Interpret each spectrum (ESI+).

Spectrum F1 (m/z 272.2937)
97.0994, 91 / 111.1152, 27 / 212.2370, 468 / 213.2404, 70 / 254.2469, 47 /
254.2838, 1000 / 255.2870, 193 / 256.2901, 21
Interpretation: C17H38NO+; most likely C17H37NO as [M+H]+. No structure assigned. tR 10.2 min.
Fragment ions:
  97.0994 C7H13+
  212.2370 C14H30N+ (C3H8O lost)
  254.2838 C17H36N+ (H2O lost)

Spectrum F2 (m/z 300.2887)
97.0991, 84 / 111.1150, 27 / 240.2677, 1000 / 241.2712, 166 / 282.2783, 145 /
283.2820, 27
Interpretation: C18H38NO2+; most likely C18H37NO2 as [M+H]+. No structure assigned. tR 11.4 min.
Candidates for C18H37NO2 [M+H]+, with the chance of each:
  N-[(2S,3R)-3-hydroxyhexadecan-2-yl]acetamide, CCCCCCCCCCCCCC(O)C(C)NC(C)=O 22%
  N-(16-hydroxyhexadecyl)acetamide, CC(=O)NCCCCCCCCCCCCCCCCO 18%
  N-(2-hydroxyhexadecan-6-yl)acetamide, CCCCCCCCCCC(CCCC(C)O)NC(C)=O 3%
  not listed 57%
Fragment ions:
  97.0991 C7H13+
  240.2677 C16H34N+ (C2H4O2 lost)
  282.2783 C18H36NO+ (H2O lost)

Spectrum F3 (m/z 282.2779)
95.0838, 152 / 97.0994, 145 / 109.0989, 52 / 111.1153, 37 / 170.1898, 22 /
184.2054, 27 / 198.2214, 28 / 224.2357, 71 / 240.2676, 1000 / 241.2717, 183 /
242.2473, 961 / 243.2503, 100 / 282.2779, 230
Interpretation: The ion is C18H36NO+. tR 11.5 min.
Fragment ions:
  95.0838 C7H11+
  97.0994 C7H13+
  109.0989 C8H13+
  224.2357 C15H30N+ (C3H6O lost)
  240.2676 C16H34N+ (C2H2O lost)
  242.2473 C15H32NO+ (C3H4 lost)
  282.2779 precursor

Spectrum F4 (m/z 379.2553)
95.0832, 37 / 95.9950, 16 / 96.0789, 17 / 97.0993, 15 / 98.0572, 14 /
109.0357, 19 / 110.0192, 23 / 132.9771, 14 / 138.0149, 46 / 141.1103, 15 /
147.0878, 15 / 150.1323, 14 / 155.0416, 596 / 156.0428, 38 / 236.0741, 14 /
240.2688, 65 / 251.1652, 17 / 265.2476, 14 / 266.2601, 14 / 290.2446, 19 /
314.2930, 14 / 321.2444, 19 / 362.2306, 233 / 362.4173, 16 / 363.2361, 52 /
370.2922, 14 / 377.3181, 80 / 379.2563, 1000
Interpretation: C19H36N2NaO4+; most likely C19H36N2O4 as [M+Na]+. No structure assigned. Class: Carboxylic acids and derivatives. tR 10.3 min.
Candidates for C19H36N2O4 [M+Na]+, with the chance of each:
  4-amino-4-oxo-2-(pentadecanoylamino)butanoic acid, CCCCCCCCCCCCCCC(=O)NC(CC(N)=O)C(=O)O (in silico) 9%
  not listed 91%
Fragment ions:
  138.0149 C4H5NNaO3+
  379.2563 precursor

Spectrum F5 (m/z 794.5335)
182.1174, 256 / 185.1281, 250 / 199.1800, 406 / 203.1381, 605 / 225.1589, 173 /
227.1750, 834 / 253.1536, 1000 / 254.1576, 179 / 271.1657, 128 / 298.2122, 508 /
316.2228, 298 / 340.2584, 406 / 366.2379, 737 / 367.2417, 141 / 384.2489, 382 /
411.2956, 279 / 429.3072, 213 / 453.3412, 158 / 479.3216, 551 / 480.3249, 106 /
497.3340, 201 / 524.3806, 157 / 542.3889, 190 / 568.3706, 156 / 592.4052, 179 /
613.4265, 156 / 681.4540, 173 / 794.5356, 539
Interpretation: The ion is C40H72N7O9+. Class: Peptidomimetics. tR 10.1 min.
Fragment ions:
  182.1174 C10H16NO2+
  185.1281 C9H17N2O2+
  199.1800 C11H23N2O+
  203.1381 C9H19N2O3+
  794.5356 precursor

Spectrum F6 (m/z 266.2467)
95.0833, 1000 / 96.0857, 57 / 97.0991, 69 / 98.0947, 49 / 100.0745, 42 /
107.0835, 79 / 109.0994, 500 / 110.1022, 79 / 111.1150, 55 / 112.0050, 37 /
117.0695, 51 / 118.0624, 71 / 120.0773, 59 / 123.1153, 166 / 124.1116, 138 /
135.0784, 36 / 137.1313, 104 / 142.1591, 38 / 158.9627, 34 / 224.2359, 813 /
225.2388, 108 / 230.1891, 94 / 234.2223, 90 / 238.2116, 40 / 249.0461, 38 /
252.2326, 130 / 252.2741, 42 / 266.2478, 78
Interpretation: The ion is C17H32NO+. tR 10.1 min.
Fragment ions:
  95.0833 C7H11+
  97.0991 C7H13+
  98.0947 C6H12N+
  100.0745 C5H10NO+
  107.0835 C8H11+
  109.0994 C8H13+
  111.1150 C8H15+
  117.0695 C9H9+
  123.1153 C9H15+
  124.1116 C8H14N+
  137.1313 C10H17+
  224.2359 C15H30N+ (C2H2O lost)
  238.2116 C15H28NO+ (C2H4 lost)
  266.2478 precursor

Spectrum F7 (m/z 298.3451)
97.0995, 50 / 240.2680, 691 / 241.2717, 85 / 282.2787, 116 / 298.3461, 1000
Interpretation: The ion is C20H44N+. Class: Organonitrogen compounds. tR 11.6 min.
Candidates, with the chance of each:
  Dymanthine, CCCCCCCCCCCCCCCCCCN(C)C as [M+H]+ 14%
  tributyl(octyl)azanium, CCCCCCCC[N+](CCCC)(CCCC)CCCC as [M]+ 3%
  not listed 83%
Fragment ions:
  97.0995 C7H13+
  240.2680 C16H34N+ (C4H10 lost)
  298.3461 precursor

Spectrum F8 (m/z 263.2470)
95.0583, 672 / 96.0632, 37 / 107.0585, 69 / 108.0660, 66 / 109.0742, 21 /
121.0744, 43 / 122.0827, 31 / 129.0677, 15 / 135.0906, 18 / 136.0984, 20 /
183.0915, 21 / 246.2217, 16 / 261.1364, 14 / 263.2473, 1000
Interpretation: C17H31N2+; most likely C17H30N2 as [M+H]+. No structure assigned. tR 13.3 min.
Fragment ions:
  95.0583 C5H7N2+
  107.0585 C6H7N2+
  121.0744 C7H9N2+
  263.2473 precursor

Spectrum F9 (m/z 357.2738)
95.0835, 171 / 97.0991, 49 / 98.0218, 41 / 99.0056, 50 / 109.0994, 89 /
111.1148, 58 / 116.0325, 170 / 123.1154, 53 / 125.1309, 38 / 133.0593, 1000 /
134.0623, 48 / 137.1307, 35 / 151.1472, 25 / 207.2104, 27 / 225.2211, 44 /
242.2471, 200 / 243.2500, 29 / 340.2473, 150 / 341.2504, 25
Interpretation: C19H37N2O4+; most likely C19H36N2O4 as [M+H]+. No structure assigned. Class: Carboxylic acids and derivatives. tR 10.3 min.
Fragment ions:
  95.0835 C7H11+
  97.0991 C7H13+
  98.0218 C4H4NO2+
  99.0056 C4H3O3+
  109.0994 C8H13+
  111.1148 C8H15+
  116.0325 C4H6NO3+
  123.1154 C9H15+
  133.0593 C4H9N2O3+
  225.2211 C15H29O+
  242.2471 C15H32NO+
  340.2473 C19H34NO4+ (NH3 lost)

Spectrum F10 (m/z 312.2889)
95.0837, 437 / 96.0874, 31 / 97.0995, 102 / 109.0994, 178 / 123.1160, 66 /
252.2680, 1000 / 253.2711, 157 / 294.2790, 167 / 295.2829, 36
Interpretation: Best ion formula, uncertain: C19H38NO2+. tR 11.2 min.
Fragment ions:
  95.0837 C7H11+
  97.0995 C7H13+
  109.0994 C8H13+
  123.1160 C9H15+
  252.2680 C17H34N+ (C2H4O2 lost)
  294.2790 C19H36NO+ (H2O lost)

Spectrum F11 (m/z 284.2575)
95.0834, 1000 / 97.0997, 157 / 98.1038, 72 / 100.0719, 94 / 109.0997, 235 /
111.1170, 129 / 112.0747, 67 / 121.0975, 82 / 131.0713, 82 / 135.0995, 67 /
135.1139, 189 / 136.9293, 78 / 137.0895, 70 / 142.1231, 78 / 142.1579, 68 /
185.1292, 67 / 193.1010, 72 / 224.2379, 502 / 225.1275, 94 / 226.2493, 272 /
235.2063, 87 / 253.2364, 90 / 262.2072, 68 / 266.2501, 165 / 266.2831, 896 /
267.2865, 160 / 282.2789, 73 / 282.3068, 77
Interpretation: The ion is C17H34NO2+. tR 10.2 min.
Fragment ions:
  95.0834 C7H11+
  97.0997 C7H13+
  109.0997 C8H13+
  111.1170 C8H15+
  112.0747 C6H10NO+
  135.1139 C10H15+
  142.1579 C9H20N+
  226.2493 C15H32N+ (C2H2O2 lost)

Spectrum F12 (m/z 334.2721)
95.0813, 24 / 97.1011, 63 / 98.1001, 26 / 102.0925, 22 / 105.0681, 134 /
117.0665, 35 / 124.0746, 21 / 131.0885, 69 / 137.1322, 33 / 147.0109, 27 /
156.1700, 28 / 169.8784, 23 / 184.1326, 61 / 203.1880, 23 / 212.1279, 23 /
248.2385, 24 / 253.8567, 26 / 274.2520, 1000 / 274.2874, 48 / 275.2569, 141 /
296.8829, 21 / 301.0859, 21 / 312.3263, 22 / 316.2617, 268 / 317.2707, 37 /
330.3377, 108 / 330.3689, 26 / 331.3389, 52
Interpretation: C21H36NO2+; most likely C21H35NO2 as [M+H]+. No structure assigned. Class: Benzene and substituted derivatives. tR 10.7 min.
Fragment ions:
  97.1011 C7H13+
  105.0681 C8H9+
  184.1326 C10H18NO2+
  274.2520 C19H32N+ (C2H4O2 lost)
  316.2617 C21H34NO+ (H2O lost)

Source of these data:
Sample origin: Xenorhabdus
Instrument: impact
Preparation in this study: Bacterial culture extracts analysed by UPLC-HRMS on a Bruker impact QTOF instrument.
Dataset: Xenorhabdus Photorhabdus GoetheUni
